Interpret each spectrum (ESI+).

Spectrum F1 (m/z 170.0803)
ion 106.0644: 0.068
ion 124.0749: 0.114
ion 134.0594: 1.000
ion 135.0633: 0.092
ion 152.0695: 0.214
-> pyridoxine, C8H11NO3, [M+H]+, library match (level 2). SMILES Cc1ncc(CO)c(CO)c1O. Class: Organoheterocyclic compounds / Pyridines and derivatives. RT = 21 s.
Peaks: m/z 152.0695 C8H10NO2+ (loss of H2O); m/z 134.0594 C8H8NO+ (loss of 2 H2O); m/z 124.0749 C7H10NO+ (loss of CH2O2); m/z 106.0644 C7H8N+ (loss of CH2O2 + H2O)

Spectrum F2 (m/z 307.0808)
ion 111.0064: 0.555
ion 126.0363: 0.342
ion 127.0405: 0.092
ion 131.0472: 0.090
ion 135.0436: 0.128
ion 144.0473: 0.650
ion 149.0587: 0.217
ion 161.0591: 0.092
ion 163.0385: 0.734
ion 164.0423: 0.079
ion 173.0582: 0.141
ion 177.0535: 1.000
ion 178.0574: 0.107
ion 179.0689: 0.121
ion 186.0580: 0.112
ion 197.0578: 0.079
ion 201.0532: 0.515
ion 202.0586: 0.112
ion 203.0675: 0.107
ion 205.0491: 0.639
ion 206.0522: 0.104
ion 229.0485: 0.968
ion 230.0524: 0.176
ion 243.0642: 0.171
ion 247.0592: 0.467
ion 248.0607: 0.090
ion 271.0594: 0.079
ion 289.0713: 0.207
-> C15H15O7+; most likely C15H14O7 as [M+H]+. No structure assigned. (p = 0.95). RT = 27 s.
Peaks: m/z 289.0713 C15H13O6+ (loss of H2O); m/z 271.0594 C15H11O5+ (loss of 2 H2O); m/z 247.0592 C13H11O5+ (loss of C2H4O2); m/z 243.0642 C14H11O4+ (loss of CH2O2 + H2O); m/z 229.0485 C13H9O4+ (loss of C2H6O3); m/z 205.0491 C11H9O4+; m/z 201.0532 C12H9O3+; m/z 197.0578 C13H9O2+; m/z 179.0689 C10H11O3+; m/z 177.0535 C10H9O3+; m/z 173.0582 C11H9O2+; m/z 163.0385 C9H7O3+; m/z 161.0591 C10H9O2+; m/z 149.0587 C9H9O2+; m/z 135.0436 C8H7O2+; m/z 111.0064 C5H3O3+

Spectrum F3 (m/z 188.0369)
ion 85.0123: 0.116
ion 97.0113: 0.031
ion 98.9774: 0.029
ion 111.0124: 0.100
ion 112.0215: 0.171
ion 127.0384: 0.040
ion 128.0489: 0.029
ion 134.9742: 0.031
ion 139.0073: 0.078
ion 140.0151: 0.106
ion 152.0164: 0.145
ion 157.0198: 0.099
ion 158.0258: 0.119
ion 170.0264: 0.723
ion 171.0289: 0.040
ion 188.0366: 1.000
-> C7H10NO3S+; most likely C7H9NO3S as [M+H]+. No structure assigned. (p = 0.98). RT = 31 s.
Structure candidates for C7H9NO3S [M+H]+, most likely first: 0.18 5-(2-hydroxyethyl)-4-methyl-1,3-thiazole-2-carboxylic acid, Cc1nc(C(=O)O)sc1CCO; 0.03 Nc1sc(CCO)cc1C(=O)O (in silico); 0.79 something else
Peaks: m/z 188.0366 C7H10NO3S+ (precursor); m/z 170.0264 C7H8NO2S+ (loss of H2O); m/z 158.0258 C6H8NO2S+ (loss of CH2O); m/z 152.0164 C7H6NOS+ (loss of 2 H2O); m/z 140.0151 C6H6NOS+ (loss of CH4O2); m/z 139.0073 C6H5NOS+•; m/z 127.0384 C6H7O3+ (loss of CH3NS); m/z 112.0215 C5H6NS+ (loss of C2H4O3); m/z 111.0124 C5H5NS+•; m/z 97.0113 C5H5S+ (loss of C2H5NO3)

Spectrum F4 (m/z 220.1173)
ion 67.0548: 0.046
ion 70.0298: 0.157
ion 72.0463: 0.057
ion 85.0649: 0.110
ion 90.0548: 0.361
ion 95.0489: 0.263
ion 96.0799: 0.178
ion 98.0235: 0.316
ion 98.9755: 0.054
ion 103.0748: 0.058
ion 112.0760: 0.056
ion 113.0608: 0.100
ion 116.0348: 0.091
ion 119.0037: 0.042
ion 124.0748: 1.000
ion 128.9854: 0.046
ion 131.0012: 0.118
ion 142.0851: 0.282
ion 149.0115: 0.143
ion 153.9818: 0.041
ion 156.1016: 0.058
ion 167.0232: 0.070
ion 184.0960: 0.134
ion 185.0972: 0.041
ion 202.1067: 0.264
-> C9H17NO5, [M+H]+: pantothenic acid or an isomer (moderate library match). CC(C)(CO)C(O)C(=O)NCCC(=O)O. Compound class: Organic oxygen compounds / Organooxygen compounds. RT = 35 s.
Peaks: m/z 202.1067 C9H16NO4+ (loss of H2O); m/z 184.0960 C9H14NO3+ (loss of 2 H2O); m/z 156.1016 C8H14NO2+ (loss of CH2O2 + H2O); m/z 142.0851 C7H12NO2+ (loss of C2H6O3); m/z 124.0748 C7H10NO+ (loss of C2H8O4); m/z 116.0348 C4H6NO3+; m/z 112.0760 C6H10NO+; m/z 103.0748 C5H11O2+; m/z 98.0235 C4H4NO2+; m/z 96.0799 C6H10N+; m/z 95.0489 C6H7O+; m/z 90.0548 C3H8NO2+; m/z 85.0649 C5H9O+; m/z 67.0548 C5H7+

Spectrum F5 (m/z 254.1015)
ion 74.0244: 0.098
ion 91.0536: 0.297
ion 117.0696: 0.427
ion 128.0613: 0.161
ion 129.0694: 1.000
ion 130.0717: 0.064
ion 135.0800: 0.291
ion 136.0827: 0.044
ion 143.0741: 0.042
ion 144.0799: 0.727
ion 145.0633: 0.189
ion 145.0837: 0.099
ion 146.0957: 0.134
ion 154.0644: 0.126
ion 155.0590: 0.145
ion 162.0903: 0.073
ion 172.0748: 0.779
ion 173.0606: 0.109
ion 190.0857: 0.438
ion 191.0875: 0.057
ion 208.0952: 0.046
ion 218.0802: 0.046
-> C12H16NO5+; most likely C12H15NO5 as [M+H]+. No structure assigned. (p = 0.99). RT = 61 s.
Structure candidates for C12H15NO5 [M+H]+, most likely first: 0.30 4-amino-2-benzyl-2-hydroxypentanedioic acid, NC(CC(O)(Cc1ccccc1)C(=O)O)C(=O)O; 0.04 NC(C(=O)O)C(O)C(Cc1ccccc1)C(=O)O (in silico); 0.04 3-amino-2-hydroxy-2-(2-phenylethyl)butanedioic acid, NC(C(=O)O)C(O)(CCc1ccccc1)C(=O)O; 0.62 something else
Peaks: m/z 218.0802 C12H12NO3+ (loss of 2 H2O); m/z 208.0952 C11H14NO3+ (loss of CH2O2); m/z 190.0857 C11H12NO2+ (loss of CH2O2 + H2O); m/z 172.0748 C11H10NO+ (loss of CH6O4); m/z 162.0903 C10H12NO+ (loss of C2H4O4); m/z 154.0644 C11H8N+; m/z 146.0957 C10H12N+; m/z 145.0633 C10H9O+; m/z 144.0799 C10H10N+; m/z 135.0800 C9H11O+; m/z 129.0694 C10H9+; m/z 128.0613 C10H8+•; m/z 117.0696 C9H9+; m/z 91.0536 C7H7+; m/z 74.0244 C2H4NO2+

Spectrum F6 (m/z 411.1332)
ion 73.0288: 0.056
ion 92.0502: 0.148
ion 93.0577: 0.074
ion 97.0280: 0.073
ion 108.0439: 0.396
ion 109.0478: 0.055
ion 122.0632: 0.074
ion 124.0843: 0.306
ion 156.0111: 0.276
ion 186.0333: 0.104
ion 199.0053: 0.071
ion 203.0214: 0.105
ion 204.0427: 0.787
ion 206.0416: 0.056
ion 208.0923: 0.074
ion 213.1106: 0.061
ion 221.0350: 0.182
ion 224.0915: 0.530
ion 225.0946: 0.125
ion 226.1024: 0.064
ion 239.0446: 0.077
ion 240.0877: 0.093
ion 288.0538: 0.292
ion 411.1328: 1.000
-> C17H23N4O6S+; most likely C17H22N4O6S as [M+H]+. No structure assigned. (p = 0.91). RT = 101 s.
Structure candidates for C17H22N4O6S [M+H]+, most likely first: 0.16 Cc1cc(C)nc(NS(=O)(=O)c2ccc(NC3OCC(O)C(O)C3O)cc2)n1 (in silico); 0.04 Cc1cc(C)nc(NS(=O)(=O)c2ccc(NC3OC(CO)C(O)C3O)cc2)n1 (in silico); 0.80 something else
Peaks: m/z 411.1328 C17H23N4O6S+ (precursor); m/z 288.0538 C11H14NO6S+; m/z 226.1024 C6H16N3O6+; m/z 224.0915 C11H14NO4+; m/z 213.1106 C11H17O4+; m/z 208.0923 C6H14N3O5+; m/z 203.0214 C5H7N4O3S+; m/z 156.0111 C6H6NO2S+; m/z 122.0632 C4H12NOS+; m/z 108.0439 C6H6NO+; m/z 97.0280 C5H5O2+; m/z 92.0502 C6H6N+; m/z 73.0288 C3H5O2+

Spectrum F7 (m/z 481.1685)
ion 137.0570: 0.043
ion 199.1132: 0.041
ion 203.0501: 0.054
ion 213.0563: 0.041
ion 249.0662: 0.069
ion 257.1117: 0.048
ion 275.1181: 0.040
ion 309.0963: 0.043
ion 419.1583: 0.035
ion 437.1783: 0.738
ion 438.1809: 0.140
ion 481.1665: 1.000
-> C21H30NaO11+; most likely C21H30O11 as [M+Na]+. No structure assigned. (p = 0.92). RT = 107 s.
Peaks: m/z 481.1665 C21H30NaO11+ (precursor); m/z 437.1783 C20H30NaO9+ (loss of CO2); m/z 309.0963 C15H17O7+; m/z 257.1117 C14H18NaO3+; m/z 203.0501 C6H12NaO6+; m/z 137.0570 C6H10NaO2+

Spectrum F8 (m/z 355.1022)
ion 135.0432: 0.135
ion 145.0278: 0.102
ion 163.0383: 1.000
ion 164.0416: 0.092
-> [M+H]+, C16H18O9, O=C(C=Cc1ccc(O)c(O)c1)OC1CC(O)(C(=O)O)CC(O)C1O, Chlorogenic Acid [level 2] Alternative with the same formula: Cryptochlorogenic acid (O=C(C=Cc1ccc(O)c(O)c1)OC1C(O)CC(O)(C(=O)O)CC1O). Compound class: Organooxygen compounds. RT = 124 s.
Peaks: m/z 163.0383 C9H7O3+; m/z 145.0278 C9H5O2+; m/z 135.0432 C8H7O2+

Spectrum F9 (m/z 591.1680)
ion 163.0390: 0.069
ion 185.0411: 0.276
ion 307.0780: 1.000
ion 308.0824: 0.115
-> Ion formula C26H32NaO14+; adduct and structure open. (p = 0.96). RT = 132 s.
Peaks: m/z 185.0411 C6H10NaO5+; m/z 163.0390 C9H7O3+

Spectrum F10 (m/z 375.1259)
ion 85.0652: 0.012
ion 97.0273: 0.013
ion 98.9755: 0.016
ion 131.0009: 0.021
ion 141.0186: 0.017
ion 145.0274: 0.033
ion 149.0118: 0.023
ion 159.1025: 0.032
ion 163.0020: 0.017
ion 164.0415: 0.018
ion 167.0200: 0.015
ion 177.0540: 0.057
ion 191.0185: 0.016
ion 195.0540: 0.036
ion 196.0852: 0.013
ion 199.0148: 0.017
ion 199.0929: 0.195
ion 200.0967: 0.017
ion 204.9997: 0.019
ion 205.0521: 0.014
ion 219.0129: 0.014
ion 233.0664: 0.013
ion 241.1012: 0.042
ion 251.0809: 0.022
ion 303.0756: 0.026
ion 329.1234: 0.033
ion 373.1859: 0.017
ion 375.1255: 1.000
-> C14H24NaO10+; most likely C14H24O10 as [M+Na]+. No structure assigned. (p = 0.96). RT = 154 s.
Peaks: m/z 375.1255 C14H24NaO10+ (precursor); m/z 233.0664 C9H13O7+; m/z 219.0129 C7H7O8+; m/z 199.0929 C8H16NaO4+; m/z 191.0185 C6H7O7+; m/z 177.0540 C10H9O3+; m/z 145.0274 C9H5O2+; m/z 141.0186 C6H5O4+; m/z 97.0273 C5H5O2+; m/z 85.0652 C5H9O+

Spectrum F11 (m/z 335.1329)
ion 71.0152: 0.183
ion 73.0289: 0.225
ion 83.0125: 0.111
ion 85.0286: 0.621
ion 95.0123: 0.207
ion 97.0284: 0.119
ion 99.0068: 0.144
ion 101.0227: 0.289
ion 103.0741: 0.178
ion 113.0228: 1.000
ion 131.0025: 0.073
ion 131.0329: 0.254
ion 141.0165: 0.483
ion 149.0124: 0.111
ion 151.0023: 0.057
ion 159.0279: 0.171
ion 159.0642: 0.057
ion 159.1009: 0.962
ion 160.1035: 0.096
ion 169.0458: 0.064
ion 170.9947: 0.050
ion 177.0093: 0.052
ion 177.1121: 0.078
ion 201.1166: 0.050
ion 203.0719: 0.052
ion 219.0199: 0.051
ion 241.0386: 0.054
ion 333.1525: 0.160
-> Ion formula C14H23O9+; adduct and structure open. (p = 1.00). RT = 155 s.
Peaks: m/z 177.1121 C8H17O4+; m/z 159.1009 C8H15O3+; m/z 159.0642 C7H11O4+; m/z 159.0279 C6H7O5+; m/z 141.0165 C6H5O4+; m/z 131.0329 C5H7O4+; m/z 113.0228 C5H5O3+; m/z 103.0741 C5H11O2+; m/z 101.0227 C4H5O3+; m/z 99.0068 C4H3O3+; m/z 97.0284 C5H5O2+; m/z 95.0123 C5H3O2+; m/z 85.0286 C4H5O2+; m/z 83.0125 C4H3O2+; m/z 73.0289 C3H5O2+

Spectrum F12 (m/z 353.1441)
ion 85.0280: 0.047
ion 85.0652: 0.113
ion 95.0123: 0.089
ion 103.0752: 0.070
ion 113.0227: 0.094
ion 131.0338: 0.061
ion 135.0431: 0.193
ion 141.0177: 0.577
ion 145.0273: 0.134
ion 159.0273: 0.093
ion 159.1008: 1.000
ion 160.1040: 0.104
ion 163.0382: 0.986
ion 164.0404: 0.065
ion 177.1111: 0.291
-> C14H25O10+; most likely C14H24O10 as [M+H]+. No structure assigned. (p = 0.98). RT = 156 s.
Peaks: m/z 177.1111 C8H17O4+; m/z 163.0382 C9H7O3+; m/z 159.1008 C8H15O3+; m/z 159.0273 C6H7O5+; m/z 145.0273 C9H5O2+; m/z 141.0177 C6H5O4+; m/z 135.0431 C8H7O2+; m/z 131.0338 C5H7O4+; m/z 113.0227 C5H5O3+; m/z 103.0752 C5H11O2+; m/z 95.0123 C5H3O2+; m/z 85.0652 C5H9O+; m/z 85.0280 C4H5O2+

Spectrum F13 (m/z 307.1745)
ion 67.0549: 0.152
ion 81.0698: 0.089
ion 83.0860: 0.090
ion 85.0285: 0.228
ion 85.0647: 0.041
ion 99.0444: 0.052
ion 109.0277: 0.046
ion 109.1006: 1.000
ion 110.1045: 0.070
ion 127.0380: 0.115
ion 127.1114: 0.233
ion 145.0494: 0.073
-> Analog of 2-(hydroxymethyl)-6-[4-(hydroxymethyl)-1-propan-2-ylcyclohex-3-en-1-yl]oxyoxane-3,4,5-triol (CC(C)C1(OC2OC(CO)C(O)C(O)C2O)CC=C(CO)CC1); mass difference -26.0157, -C2H2. Formula C14H26O7, [M+H]+. The formula is firmer than the structure. RT = 173 s.
Peaks: m/z 145.0494 C6H9O4+; m/z 127.1114 C8H15O+; m/z 127.0380 C6H7O3+; m/z 109.1006 C8H13+; m/z 109.0277 C6H5O2+; m/z 99.0444 C5H7O2+; m/z 85.0285 C4H5O2+; m/z 83.0860 C6H11+; m/z 81.0698 C6H9+; m/z 67.0549 C5H7+

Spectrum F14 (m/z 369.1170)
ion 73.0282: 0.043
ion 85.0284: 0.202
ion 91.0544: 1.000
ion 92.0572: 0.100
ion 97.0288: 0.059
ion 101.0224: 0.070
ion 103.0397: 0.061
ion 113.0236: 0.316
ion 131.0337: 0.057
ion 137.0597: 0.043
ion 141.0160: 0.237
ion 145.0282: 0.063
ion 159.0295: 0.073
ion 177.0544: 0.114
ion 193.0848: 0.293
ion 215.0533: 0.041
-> Ion formula C17H21O9+; adduct and structure open. Likely class: Organooxygen compounds. (p = 0.98). RT = 176 s.
Peaks: m/z 215.0533 C9H11O6+; m/z 193.0848 C11H13O3+; m/z 177.0544 C10H9O3+; m/z 145.0282 C9H5O2+; m/z 137.0597 C8H9O2+; m/z 131.0337 C5H7O4+; m/z 113.0236 C5H5O3+; m/z 103.0397 C4H7O3+; m/z 101.0224 C4H5O3+; m/z 97.0288 C5H5O2+; m/z 91.0544 C7H7+; m/z 85.0284 C4H5O2+; m/z 73.0282 C3H5O2+

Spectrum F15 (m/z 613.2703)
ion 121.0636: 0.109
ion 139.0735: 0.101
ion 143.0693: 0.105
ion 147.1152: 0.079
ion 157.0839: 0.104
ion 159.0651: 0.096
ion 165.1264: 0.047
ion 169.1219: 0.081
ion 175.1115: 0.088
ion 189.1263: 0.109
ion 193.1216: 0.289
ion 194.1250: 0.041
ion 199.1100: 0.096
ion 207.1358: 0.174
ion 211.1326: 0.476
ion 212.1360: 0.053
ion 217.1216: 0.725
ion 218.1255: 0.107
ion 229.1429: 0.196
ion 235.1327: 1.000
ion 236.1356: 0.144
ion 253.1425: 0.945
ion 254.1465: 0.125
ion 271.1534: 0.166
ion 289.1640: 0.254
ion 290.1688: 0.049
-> Ion formula C26H45O16+; adduct and structure open. Likely class: Fatty Acyls. (p = 0.97). RT = 185 s.
Peaks: m/z 289.1640 C14H25O6+; m/z 271.1534 C14H23O5+; m/z 253.1425 C14H21O4+; m/z 235.1327 C14H19O3+; m/z 229.1429 C12H21O4+; m/z 217.1216 C14H17O2+; m/z 211.1326 C12H19O3+; m/z 207.1358 C13H19O2+; m/z 199.1100 C14H15O+; m/z 193.1216 C12H17O2+; m/z 189.1263 C13H17O+; m/z 175.1115 C12H15O+; m/z 169.1219 C10H17O2+; m/z 165.1264 C11H17O+; m/z 159.0651 C7H11O4+; m/z 147.1152 C11H15+; m/z 143.0693 C7H11O3+; m/z 139.0735 C8H11O2+; m/z 121.0636 C8H9O+

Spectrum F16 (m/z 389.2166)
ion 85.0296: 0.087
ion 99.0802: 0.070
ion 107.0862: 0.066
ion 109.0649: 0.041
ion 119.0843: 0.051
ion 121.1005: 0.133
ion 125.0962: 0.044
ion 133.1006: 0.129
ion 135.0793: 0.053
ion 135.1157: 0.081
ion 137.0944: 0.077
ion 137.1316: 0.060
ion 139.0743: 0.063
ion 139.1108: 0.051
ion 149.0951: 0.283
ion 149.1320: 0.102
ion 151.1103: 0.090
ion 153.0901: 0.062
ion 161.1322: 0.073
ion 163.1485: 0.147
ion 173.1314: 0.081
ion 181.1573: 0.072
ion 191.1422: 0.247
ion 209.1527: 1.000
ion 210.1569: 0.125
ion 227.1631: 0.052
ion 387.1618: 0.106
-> C19H33O8+; most likely C19H32O8 as [M+H]+. No structure assigned. (p = 0.98). RT = 185 s.
Peaks: m/z 227.1631 C13H23O3+; m/z 209.1527 C13H21O2+; m/z 191.1422 C13H19O+; m/z 181.1573 C12H21O+; m/z 173.1314 C13H17+; m/z 163.1485 C12H19+; m/z 161.1322 C12H17+; m/z 153.0901 C9H13O2+; m/z 151.1103 C10H15O+; m/z 149.1320 C11H17+; m/z 149.0951 C10H13O+; m/z 139.1108 C9H15O+; m/z 139.0743 C8H11O2+; m/z 137.1316 C10H17+; m/z 137.0944 C9H13O+; m/z 135.1157 C10H15+; m/z 135.0793 C9H11O+; m/z 133.1006 C10H13+; m/z 125.0962 C8H13O+; m/z 121.1005 C9H13+; m/z 119.0843 C9H11+; m/z 109.0649 C7H9O+; m/z 107.0862 C8H11+; m/z 99.0802 C6H11O+

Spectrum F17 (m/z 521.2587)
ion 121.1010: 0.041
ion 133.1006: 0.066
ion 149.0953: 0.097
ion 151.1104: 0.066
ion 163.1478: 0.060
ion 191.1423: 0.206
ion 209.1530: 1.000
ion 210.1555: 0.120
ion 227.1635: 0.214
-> Ion formula C24H41O12+; adduct and structure open. (p = 1.00). RT = 187 s.
Peaks: m/z 227.1635 C13H23O3+; m/z 209.1530 C13H21O2+; m/z 191.1423 C13H19O+; m/z 163.1478 C12H19+; m/z 151.1104 C10H15O+; m/z 149.0953 C10H13O+; m/z 133.1006 C10H13+; m/z 121.1010 C9H13+

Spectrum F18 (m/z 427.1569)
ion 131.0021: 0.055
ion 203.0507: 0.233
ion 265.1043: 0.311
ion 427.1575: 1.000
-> Ion formula C18H28NaO10+; adduct and structure open. (p = 0.93). RT = 193 s.
Structure candidates for C18H28O10 [M+Na]+, most likely first: 0.11 CC(=CC=CCC(C)C(CC(=O)O)OC1OC(CO)C(O)C(O)C1O)C(=O)O; 0.06 COc1cc(C(O)C(C)OC2OC(CO)C(O)C(O)C2O)cc(OC)c1OC; 0.04 CCC1C(OC2OC(CO)C(O)C(O)C2O)CC=C(C(=O)O)C1CC(=O)OC; 0.79 something else
Peaks: m/z 427.1575 C18H28NaO10+ (precursor); m/z 265.1043 C12H18NaO5+; m/z 203.0507 C6H12NaO6+

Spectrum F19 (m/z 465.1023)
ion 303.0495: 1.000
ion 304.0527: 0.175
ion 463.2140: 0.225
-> Ion formula C21H21O12+; adduct and structure open. Likely class: Flavonoids. (p = 1.00). RT = 196 s.
Peaks: m/z 303.0495 C15H11O7+

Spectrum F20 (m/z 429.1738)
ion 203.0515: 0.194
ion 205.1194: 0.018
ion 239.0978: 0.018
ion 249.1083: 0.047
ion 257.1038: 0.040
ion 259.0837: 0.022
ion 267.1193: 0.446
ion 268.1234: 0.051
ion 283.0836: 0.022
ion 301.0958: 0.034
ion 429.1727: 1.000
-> C18H30NaO10+; most likely C18H30O10 as [M+Na]+. No structure assigned. (p = 0.99). RT = 200 s.
Structure candidates for C18H30O10 [M+Na]+, most likely first: 0.11 CC(CC=CCC(C)C(CC(=O)O)OC1OC(CO)C(O)C(O)C1O)C(=O)O; 0.89 something else
Peaks: m/z 429.1727 C18H30NaO10+ (precursor); m/z 267.1193 C12H20NaO5+; m/z 249.1083 C12H18NaO4+; m/z 205.1194 C11H18NaO2+; m/z 203.0515 C6H12NaO6+

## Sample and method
Organism: Malus domestica
Mass spectrometer: maXis
Preparation in this study: Methanol-water or ethanol-water extraction with internal standards (sulfa drugs); C18 reversed-phase UHPLC, Bruker maXis Impact QTOF, positive electrospray, LC-MS/MS.
Material: apple cider
Extract: ethanol-water (9:1)
Strain: Fuji
Method: maXis Impact HD, C18, positive
